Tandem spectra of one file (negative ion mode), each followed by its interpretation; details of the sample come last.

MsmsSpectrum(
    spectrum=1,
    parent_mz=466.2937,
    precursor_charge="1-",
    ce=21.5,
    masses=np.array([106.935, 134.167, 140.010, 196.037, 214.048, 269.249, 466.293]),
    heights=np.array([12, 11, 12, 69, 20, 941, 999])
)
Level 3: LPE 17:0 | C22H46NO7P | [M-H]-. RT 188 s.

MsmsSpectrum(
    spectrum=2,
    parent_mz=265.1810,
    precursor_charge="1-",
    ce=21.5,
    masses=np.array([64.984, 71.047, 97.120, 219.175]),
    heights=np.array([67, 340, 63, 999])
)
The ion is C16H25O3-. RT 203 s.

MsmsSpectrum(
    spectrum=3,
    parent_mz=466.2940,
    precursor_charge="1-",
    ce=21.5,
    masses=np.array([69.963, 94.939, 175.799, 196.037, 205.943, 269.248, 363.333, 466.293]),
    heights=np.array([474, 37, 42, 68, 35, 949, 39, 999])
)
Assigned ions: 269.248 C17H33O2-, 196.037 C5H11NO5P-. [M-H]- of LPE 17:0, C22H46NO7P (rule-based lipid annotation). RT 210 s.

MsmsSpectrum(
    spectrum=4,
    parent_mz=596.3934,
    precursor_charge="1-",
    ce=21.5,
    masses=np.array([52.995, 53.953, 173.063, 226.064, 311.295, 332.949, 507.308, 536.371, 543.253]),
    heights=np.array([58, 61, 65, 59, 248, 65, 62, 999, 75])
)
Main product ions: 536.371 C27H55NO7P-, 507.308 C25H48O8P-, 311.295 C20H39O2-, 226.064 C10H13NO3P-. Lipid: LPC 20:0 (C28H58NO7P, [M+HCOO]-). RT 368 s.

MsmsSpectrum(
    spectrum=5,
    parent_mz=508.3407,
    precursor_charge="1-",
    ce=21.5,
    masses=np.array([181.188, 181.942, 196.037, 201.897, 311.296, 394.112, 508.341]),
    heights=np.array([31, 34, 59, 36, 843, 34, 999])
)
[M-H]- of LPE 20:0, C25H52NO7P (rule-based lipid annotation). Branching and the place of the chain on the backbone are not determined. RT 379 s.

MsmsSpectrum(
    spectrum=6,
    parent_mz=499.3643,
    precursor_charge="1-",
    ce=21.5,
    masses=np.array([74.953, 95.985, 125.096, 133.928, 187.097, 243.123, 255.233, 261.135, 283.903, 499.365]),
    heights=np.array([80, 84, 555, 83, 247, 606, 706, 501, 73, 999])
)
Fragment formulas: 261.135 C12H21O6-, 255.233 C16H31O2-, 243.123 C12H19O5-. The ion is C28H51O7-. Class: Glycerolipids. RT 384 s.

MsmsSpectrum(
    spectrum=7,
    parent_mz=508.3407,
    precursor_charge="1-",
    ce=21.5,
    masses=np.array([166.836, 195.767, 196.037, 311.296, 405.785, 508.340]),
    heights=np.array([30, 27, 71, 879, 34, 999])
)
Main product ions: 311.296 C20H39O2-, 196.037 C5H11NO5P-. lysophosphatidylethanolamine; LPE 20:0; C25H52NO7P; [M-H]-. RT 390 s.

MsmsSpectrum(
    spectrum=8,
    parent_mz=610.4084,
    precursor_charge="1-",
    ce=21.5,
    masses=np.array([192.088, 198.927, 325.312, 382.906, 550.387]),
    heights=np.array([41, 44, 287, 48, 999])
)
Main product ions: 550.387 C28H57NO7P-, 325.312 C21H41O2-. Level 3: LPC 21:0 | C29H60NO7P | [M+HCOO]-. Branching and the place of the chain on the backbone are not determined. RT 436 s.

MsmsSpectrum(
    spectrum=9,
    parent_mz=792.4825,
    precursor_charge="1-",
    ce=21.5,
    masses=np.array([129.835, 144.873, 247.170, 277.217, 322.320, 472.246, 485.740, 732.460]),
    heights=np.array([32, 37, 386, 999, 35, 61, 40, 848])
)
Assigned ions: 732.460 C41H67NO8P-, 277.217 C18H29O2-. Head-group and chain ions give phosphatidylcholine: PC 16:4_18:3, C42H70NO8P, [M+HCOO]-. Chain lengths come from the fragments; sn-positions and double-bond positions are open. RT 443 s.

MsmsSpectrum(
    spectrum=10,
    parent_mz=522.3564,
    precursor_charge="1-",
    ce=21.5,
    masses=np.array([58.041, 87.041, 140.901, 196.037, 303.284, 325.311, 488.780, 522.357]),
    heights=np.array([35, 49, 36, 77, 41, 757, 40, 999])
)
Fragment formulas: 325.311 C21H41O2-, 196.037 C5H11NO5P-. Lipid: LPE 21:0 (C26H54NO7P, [M-H]-). RT 443 s.

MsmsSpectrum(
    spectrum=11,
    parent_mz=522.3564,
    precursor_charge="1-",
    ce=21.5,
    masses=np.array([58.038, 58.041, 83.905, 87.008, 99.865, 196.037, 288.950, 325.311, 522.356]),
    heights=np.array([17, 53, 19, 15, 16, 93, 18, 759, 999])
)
Peaks explained: 325.311 C21H41O2-, 196.037 C5H11NO5P-. [M-H]- of LPE 21:0, C26H54NO7P (rule-based lipid annotation). RT 454 s.

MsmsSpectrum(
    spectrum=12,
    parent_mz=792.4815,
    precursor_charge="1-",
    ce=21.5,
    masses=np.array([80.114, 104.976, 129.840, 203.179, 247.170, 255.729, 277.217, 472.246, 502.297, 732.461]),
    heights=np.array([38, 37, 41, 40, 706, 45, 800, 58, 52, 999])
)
Peaks explained: 732.461 C41H67NO8P-, 472.246 C23H39NO7P-, 277.217 C18H29O2-, 247.170 C16H23O2-. Level 3: PC 16:4_18:3 | C42H70NO8P | [M+HCOO]-. Double-bond positions are not determined. RT 464 s.

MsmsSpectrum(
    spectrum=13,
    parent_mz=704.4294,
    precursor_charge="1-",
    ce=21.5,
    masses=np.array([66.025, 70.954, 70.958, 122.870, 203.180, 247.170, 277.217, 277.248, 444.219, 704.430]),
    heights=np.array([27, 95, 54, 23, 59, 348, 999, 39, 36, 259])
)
Fragment formulas: 277.217 C18H29O2-, 247.170 C16H23O2-, 203.180 C15H23-. [M-H]- of PE 34:7, C39H64NO8P. RT 473 s.

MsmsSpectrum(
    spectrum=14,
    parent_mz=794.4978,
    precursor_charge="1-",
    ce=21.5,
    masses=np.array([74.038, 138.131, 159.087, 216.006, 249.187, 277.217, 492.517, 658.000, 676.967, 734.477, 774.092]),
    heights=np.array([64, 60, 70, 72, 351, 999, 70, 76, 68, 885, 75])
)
Fragment formulas: 734.477 C41H69NO8P-, 277.217 C18H29O2-. PC 16:3_18:3, C42H72NO8P, [M+HCOO]-; phosphatidylcholine by its class-specific fragments. Chain lengths come from the fragments; sn-positions and double-bond positions are open. RT 492 s.

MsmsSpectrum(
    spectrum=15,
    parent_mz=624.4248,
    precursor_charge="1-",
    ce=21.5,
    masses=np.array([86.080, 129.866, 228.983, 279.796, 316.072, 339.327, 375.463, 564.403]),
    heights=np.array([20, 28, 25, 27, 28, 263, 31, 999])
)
Main product ions: 564.403 C29H59NO7P-, 339.327 C22H43O2-. lysophosphatidylcholine; LPC 22:0; C30H62NO7P; [M+HCOO]-. Branching and the place of the chain on the backbone are not determined. RT 494 s.

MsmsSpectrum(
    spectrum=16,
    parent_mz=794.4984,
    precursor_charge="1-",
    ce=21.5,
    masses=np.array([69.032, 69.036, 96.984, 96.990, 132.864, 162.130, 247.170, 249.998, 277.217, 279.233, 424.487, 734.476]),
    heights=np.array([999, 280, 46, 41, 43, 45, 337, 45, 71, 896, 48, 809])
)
Main product ions: 734.476 C41H69NO8P-, 279.233 C18H31O2-, 247.170 C16H23O2-. [M+HCOO]- of PC 16:4_18:2, C42H72NO8P (rule-based lipid annotation). Double-bond positions are not determined. RT 507 s.

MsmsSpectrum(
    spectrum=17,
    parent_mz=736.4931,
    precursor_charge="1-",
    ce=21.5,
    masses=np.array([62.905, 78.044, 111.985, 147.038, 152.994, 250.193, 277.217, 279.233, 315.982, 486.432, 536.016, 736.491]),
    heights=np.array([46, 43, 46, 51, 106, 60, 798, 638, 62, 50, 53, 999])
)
Main product ions: 486.432 C32H56NO2-, 279.233 C18H31O2-, 277.217 C18H29O2-. C41H71NO8P-; most likely C41H72NO8P as [M-H]-. No structure assigned. Class: Glycerophospholipids. RT 509 s.

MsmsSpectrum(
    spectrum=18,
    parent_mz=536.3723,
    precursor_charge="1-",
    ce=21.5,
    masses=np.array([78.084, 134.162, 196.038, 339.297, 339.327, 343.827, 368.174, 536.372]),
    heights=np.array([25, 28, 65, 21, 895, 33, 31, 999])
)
Fragments are those of a lysophosphatidylethanolamine. Mass fits LPE 22:0, C27H56NO7P, as [M-H]-. The spectrum gives chain length, not branching or attachment site. RT 509 s.

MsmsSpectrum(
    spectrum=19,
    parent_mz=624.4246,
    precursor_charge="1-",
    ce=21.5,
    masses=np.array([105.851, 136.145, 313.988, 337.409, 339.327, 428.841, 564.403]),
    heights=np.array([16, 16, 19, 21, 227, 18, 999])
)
Main product ions: 564.403 C29H59NO7P-, 339.327 C22H43O2-. Level 3: LPC 22:0 | C30H62NO7P | [M+HCOO]-. RT 515 s.

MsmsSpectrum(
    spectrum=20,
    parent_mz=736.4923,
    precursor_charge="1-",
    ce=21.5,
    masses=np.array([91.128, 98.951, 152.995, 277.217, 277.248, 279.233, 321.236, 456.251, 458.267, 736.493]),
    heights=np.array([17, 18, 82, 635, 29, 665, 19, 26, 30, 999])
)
Fragment formulas: 458.267 C23H41NO6P-, 279.233 C18H31O2-, 277.217 C18H29O2-. C41H71NO8P-; most likely C41H72NO8P as [M-H]-. No structure assigned. Class: Glycerophospholipids. RT 519 s.

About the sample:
Sample origin: Solanum lycopersicum
Mass spectrometer: Thermo Q Exactive Plus Orbitrap
Run details: material: roots; strain: Moneymaker; extract: isopropanol/chloroform/methanol lipid extraction; method: C30 reversed phase, negative mode; treatment: hypoxia (48 h waterlogging); chromatography: Reversed phase; Thermo Accucore C30 (150 x 2.1mm,2.6um)
Dataset: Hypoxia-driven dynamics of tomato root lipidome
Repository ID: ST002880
